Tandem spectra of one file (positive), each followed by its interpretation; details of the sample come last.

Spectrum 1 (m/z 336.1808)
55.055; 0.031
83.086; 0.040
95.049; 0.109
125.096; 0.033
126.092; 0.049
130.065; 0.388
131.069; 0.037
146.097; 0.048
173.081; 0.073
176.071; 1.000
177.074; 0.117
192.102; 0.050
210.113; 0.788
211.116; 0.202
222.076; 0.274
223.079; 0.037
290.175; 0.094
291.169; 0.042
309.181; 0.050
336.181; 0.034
Likely formula C18H25NO5 ([M+H]+, ion C18H26NO5+). Likely class: Carboxylic acids and derivatives. Observed at 189 s.
Annotated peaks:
- 95.049: C6H7O+
- 126.092: C7H12NO+
- 130.065: C9H8N+
- 146.097: C10H12N+
- 173.081: C8H13O4+
- 176.071: C10H10NO2+
- 192.102: C11H14NO2+
- 210.113: C11H16NO3+
- 222.076: C11H12NO4+
- 290.175: C17H24NO3+
- 336.181: precursor
Structure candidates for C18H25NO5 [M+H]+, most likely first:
- CCCCCC(=O)CC(NC(Cc1ccccc1)C(=O)O)C(=O)O (in silico): 0.17
- not listed: 0.83

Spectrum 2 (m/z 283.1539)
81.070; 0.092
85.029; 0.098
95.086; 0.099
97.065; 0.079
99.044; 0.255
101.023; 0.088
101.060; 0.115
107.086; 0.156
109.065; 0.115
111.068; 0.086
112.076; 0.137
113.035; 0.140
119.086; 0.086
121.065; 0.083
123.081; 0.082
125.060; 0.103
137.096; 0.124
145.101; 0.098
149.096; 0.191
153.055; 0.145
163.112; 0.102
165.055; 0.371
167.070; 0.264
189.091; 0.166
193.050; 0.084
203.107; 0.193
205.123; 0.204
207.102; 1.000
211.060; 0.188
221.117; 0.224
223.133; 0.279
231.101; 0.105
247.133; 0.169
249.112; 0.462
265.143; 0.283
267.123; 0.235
Best ion formula, uncertain: C15H23O5+. Observed at 196 s.
Annotated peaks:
- 81.070: C6H9+
- 85.029: C4H5O2+
- 95.086: C7H11+
- 97.065: C6H9O+
- 99.044: C5H7O2+
- 101.023: C4H5O3+
- 101.060: C5H9O2+
- 107.086: C8H11+
- 109.065: C7H9O+
- 119.086: C9H11+
- 121.065: C8H9O+
- 123.081: C8H11O+
- 125.060: C7H9O2+
- 137.096: C9H13O+
- 145.101: C11H13+
- 149.096: C10H13O+
- 153.055: C8H9O3+
- 163.112: C11H15O+
- 165.055: C9H9O3+
- 167.070: C9H11O3+
- 189.091: C12H13O2+
- 203.107: C13H15O2+
- 205.123: C13H17O2+
- 207.102: C12H15O3+
- 211.060: C10H11O5+
- 221.117: C13H17O3+
- 223.133: C13H19O3+
- 231.101: C14H15O3+
- 247.133: C15H19O3+
- 249.112: C14H17O4+
- 265.143: C15H21O4+
- 267.123: C14H19O5+

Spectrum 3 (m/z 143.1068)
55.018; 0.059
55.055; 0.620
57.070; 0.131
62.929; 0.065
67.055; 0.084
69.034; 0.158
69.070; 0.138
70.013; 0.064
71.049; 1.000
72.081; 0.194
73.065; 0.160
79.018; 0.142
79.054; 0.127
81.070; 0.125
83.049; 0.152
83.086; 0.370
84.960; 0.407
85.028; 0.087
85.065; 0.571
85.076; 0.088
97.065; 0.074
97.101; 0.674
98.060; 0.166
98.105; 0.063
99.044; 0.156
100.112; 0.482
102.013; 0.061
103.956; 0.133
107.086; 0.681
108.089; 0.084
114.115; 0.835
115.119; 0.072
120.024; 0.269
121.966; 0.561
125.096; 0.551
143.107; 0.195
Likely formula C8H14O2 ([M+H]+, ion C8H15O2+). Observed at 197 s.
Annotated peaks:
- 55.018: C3H3O+
- 55.055: C4H7+
- 57.070: C4H9+
- 67.055: C5H7+
- 69.034: C4H5O+
- 69.070: C5H9+
- 71.049: C4H7O+
- 73.065: C4H9O+
- 79.054: C6H7+
- 81.070: C6H9+
- 83.049: C5H7O+
- 83.086: C6H11+
- 85.028: C4H5O2+
- 85.065: C5H9O+
- 97.065: C6H9O+
- 97.101: C7H13+
- 99.044: C5H7O2+
- 107.086: C8H11+
- 125.096: C8H13O+
- 143.107: precursor
Structure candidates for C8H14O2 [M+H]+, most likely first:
- CCCC1CCCC(=O)O1: 0.11
- not listed: 0.89

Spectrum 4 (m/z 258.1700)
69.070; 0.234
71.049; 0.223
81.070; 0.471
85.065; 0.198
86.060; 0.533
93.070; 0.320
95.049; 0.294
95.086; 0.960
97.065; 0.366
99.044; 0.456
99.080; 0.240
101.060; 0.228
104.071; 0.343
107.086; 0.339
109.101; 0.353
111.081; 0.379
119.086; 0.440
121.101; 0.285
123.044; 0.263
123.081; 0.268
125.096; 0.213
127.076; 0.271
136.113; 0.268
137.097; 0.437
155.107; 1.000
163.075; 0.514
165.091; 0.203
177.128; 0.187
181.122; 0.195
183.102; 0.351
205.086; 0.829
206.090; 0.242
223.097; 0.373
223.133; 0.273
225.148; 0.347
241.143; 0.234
Ion formula C13H24NO4+; adduct and structure open. Observed at 203 s.
Annotated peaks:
- 69.070: C5H9+
- 71.049: C4H7O+
- 81.070: C6H9+
- 85.065: C5H9O+
- 93.070: C7H9+
- 95.049: C6H7O+
- 95.086: C7H11+
- 97.065: C6H9O+
- 99.044: C5H7O2+
- 99.080: C6H11O+
- 101.060: C5H9O2+
- 107.086: C8H11+
- 109.101: C8H13+
- 111.081: C7H11O+
- 119.086: C9H11+
- 121.101: C9H13+
- 123.044: C7H7O2+
- 123.081: C8H11O+
- 125.096: C8H13O+
- 127.076: C7H11O2+
- 137.097: C9H13O+
- 155.107: C9H15O2+
- 163.075: C10H11O2+
- 165.091: C10H13O2+
- 177.128: C12H17O+
- 181.122: C11H17O2+
- 183.102: C10H15O3+
- 223.133: C13H19O3+
- 241.143: C13H21O4+

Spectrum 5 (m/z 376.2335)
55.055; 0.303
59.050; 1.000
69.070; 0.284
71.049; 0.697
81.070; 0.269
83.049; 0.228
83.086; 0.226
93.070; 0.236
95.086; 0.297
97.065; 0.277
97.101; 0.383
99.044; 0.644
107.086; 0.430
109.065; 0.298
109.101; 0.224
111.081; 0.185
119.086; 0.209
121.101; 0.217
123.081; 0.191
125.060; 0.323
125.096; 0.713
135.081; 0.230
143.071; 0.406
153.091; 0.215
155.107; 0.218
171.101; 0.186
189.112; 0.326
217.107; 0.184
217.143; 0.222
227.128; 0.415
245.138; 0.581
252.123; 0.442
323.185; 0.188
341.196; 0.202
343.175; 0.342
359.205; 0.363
Likely formula C18H30O7 ([M+NH4]+, ion C18H34NO7+). Observed at 210 s.
Annotated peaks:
- 55.055: C4H7+
- 59.050: C3H7O+
- 69.070: C5H9+
- 71.049: C4H7O+
- 81.070: C6H9+
- 83.049: C5H7O+
- 83.086: C6H11+
- 93.070: C7H9+
- 95.086: C7H11+
- 97.065: C6H9O+
- 97.101: C7H13+
- 99.044: C5H7O2+
- 107.086: C8H11+
- 109.065: C7H9O+
- 109.101: C8H13+
- 111.081: C7H11O+
- 119.086: C9H11+
- 121.101: C9H13+
- 123.081: C8H11O+
- 125.060: C7H9O2+
- 125.096: C8H13O+
- 135.081: C9H11O+
- 143.071: C7H11O3+
- 153.091: C9H13O2+
- 155.107: C9H15O2+
- 171.101: C9H15O3+
- 189.112: C9H17O4+
- 217.107: C10H17O5+
- 217.143: C11H21O4+
- 227.128: C12H19O4+
- 245.138: C12H21O5+
- 341.196: C18H29O6+

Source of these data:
Source: Homo sapiens
Instrument: Q Exactive
Study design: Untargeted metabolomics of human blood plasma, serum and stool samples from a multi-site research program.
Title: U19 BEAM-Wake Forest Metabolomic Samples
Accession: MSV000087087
